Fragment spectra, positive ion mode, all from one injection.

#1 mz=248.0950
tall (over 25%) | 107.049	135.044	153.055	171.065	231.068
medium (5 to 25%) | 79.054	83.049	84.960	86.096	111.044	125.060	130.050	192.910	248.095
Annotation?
The ion is C10H18NO4S+. Estimated probability 0.99. tR 0.7 min.
Peaks: 248.095 precursor; 231.068 C10H15O4S+ loss of NH3; 171.065 C8H11O4+ loss of C2H7NS; 153.055 C8H9O3+ loss of C2H9NOS; 135.044 C8H7O2+; 125.060 C7H9O2+; 111.044 C6H7O2+; 107.049 C7H7O+; 83.049 C5H7O+; 79.054 C6H7+

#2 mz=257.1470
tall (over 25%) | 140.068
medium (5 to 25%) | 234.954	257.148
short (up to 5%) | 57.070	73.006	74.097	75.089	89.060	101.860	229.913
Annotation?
The ion is C10H22N2NaO4+. Likely class: Carboxylic acids and derivatives. Estimated probability 0.96. tR 1.1 min.
Peaks: 257.148 precursor; 140.068 C5H11NNaO2+

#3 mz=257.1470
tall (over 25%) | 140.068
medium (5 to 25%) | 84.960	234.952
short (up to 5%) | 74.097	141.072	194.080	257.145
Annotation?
The ion is C10H22N2NaO4+. Likely class: Carboxylic acids and derivatives. Estimated probability 0.96. tR 1.9 min.
Peaks: 257.145 precursor; 140.068 C5H11NNaO2+

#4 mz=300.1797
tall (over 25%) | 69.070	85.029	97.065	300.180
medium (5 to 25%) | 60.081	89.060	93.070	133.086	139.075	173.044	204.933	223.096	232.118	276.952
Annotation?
[M+H]+ of CAR 8:2;O, C15H25NO5 (rule-based lipid annotation). The places of the oxygens and of any double bond are not determined. tR 2.2 min.
Peaks: 300.180 precursor; 232.118 C10H18NO5+ loss of C5H8; 223.096 C12H15O4+ loss of C3H11NO; 173.044 C7H9O5+; 139.075 C8H11O2+; 133.086 C6H13O3+; 97.065 C6H9O+; 93.070 C7H9+; 89.060 C4H9O2+; 85.029 C4H5O2+; 69.070 C5H9+; 60.081 C3H10N+

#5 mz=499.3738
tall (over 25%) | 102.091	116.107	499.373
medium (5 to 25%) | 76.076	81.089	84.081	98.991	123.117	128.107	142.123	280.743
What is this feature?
Likely formula C27H50N2O6 ([M+H]+, ion C27H51N2O6+). Estimated probability 0.95. tR 2.2 min.
Peaks: 499.373 precursor; 142.123 C8H16NO+; 128.107 C7H14NO+; 123.117 C9H15+; 116.107 C6H14NO+; 102.091 C5H12NO+; 84.081 C5H10N+; 76.076 C3H10NO+

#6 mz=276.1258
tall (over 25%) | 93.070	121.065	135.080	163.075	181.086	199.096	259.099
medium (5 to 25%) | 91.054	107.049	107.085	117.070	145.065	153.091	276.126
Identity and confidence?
Likely formula C12H18O4S ([M+NH4]+, ion C12H22NO4S+). Estimated probability 0.93. tR 2.5 min.
Peaks: 276.126 precursor; 259.099 C12H19O4S+ loss of NH3; 199.096 C10H15O4+ loss of C2H7NS; 181.086 C10H13O3+ loss of C2H9NOS; 163.075 C10H11O2+; 153.091 C9H13O2+; 145.065 C10H9O+; 135.080 C9H11O+; 121.065 C8H9O+; 117.070 C9H9+; 107.085 C8H11+; 107.049 C7H7O+; 93.070 C7H9+; 91.054 C7H7+

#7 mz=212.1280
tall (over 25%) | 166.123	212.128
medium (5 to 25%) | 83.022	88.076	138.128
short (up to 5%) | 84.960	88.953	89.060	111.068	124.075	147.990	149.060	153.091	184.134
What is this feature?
The ion is C11H18NO3+. Estimated probability 0.98. tR 2.8 min.
Peaks: 212.128 precursor; 184.134 C10H18NO2+ loss of CO; 166.123 C10H16NO+ loss of CH2O2; 153.091 C9H13O2+ loss of C2H5NO; 149.060 C9H9O2+ loss of C2H9NO; 138.128 C9H16N+ loss of C2H2O3; 124.075 C7H10NO+ loss of C4H8O2; 88.076 C4H10NO+

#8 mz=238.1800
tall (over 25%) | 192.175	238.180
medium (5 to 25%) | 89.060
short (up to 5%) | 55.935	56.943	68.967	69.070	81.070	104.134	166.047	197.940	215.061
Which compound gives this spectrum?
The ion is C14H24NO2+. Estimated probability 0.94. tR 2.8 min.
Peaks: 238.180 precursor; 192.175 C13H22N+ loss of CH2O2; 81.070 C6H9+; 69.070 C5H9+

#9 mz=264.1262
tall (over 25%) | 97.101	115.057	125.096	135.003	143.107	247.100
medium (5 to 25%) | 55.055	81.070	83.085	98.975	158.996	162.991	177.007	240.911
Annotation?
The ion is C11H22NO4S+. Estimated probability 0.99. tR 3.0 min.
Peaks: 247.100 C11H19O4S+ loss of NH3; 143.107 C8H15O2+; 125.096 C8H13O+; 115.057 C6H11S+; 98.975 H3O4S+; 97.101 C7H13+; 83.085 C6H11+; 81.070 C6H9+; 55.055 C4H7+

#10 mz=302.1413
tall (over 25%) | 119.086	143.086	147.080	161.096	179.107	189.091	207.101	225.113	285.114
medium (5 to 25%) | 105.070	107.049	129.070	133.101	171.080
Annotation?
Likely formula C14H20O4S ([M+NH4]+, ion C14H24NO4S+). Estimated probability 0.91. tR 3.1 min.
Peaks: 285.114 C14H21O4S+ loss of NH3; 225.113 C12H17O4+ loss of C2H7NS; 207.101 C12H15O3+ loss of C2H9NOS; 189.091 C12H13O2+; 179.107 C11H15O2+; 171.080 C12H11O+; 161.096 C11H13O+; 147.080 C10H11O+; 143.086 C11H11+; 133.101 C10H13+; 129.070 C10H9+; 119.086 C9H11+; 107.049 C7H7O+; 105.070 C8H9+

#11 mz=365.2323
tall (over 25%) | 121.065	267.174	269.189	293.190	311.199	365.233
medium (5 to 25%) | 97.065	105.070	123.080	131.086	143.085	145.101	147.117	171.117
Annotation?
Likely formula C21H32O5 ([M+H]+, ion C21H33O5+). Likely class: Steroids and steroid derivatives. Estimated probability 0.96. tR 3.3 min.
Possible structures for C21H32O5 [M+H]+ (probability): 20alpha-Dihydrocortisol, CC12CCC(=O)C=C1CCC1C2C(O)CC2(C)C1CCC2(O)C(O)CO: 0.46; CC12C(=CC(=O)CC1O)CCC1C2CCC2(C)C1CCC2(O)C(O)CO: 0.08; other: 0.46
Peaks: 365.233 precursor; 293.190 C21H25O+ loss of H8O4; 269.189 C19H25O+ loss of C2H8O4; 267.174 C19H23O+ loss of C2H10O4; 171.117 C13H15+; 147.117 C11H15+; 145.101 C11H13+; 143.085 C11H11+; 131.086 C10H11+; 123.080 C8H11O+; 121.065 C8H9O+; 105.070 C8H9+; 97.065 C6H9O+

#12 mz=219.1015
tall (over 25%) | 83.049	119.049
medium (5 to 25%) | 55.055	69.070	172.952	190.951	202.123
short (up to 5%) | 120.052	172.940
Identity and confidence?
The ion is C13H15O3+. Estimated probability 0.99. tR 3.8 min.
Peaks: 119.049 C8H7O+; 83.049 C5H7O+; 69.070 C5H9+; 55.055 C4H7+
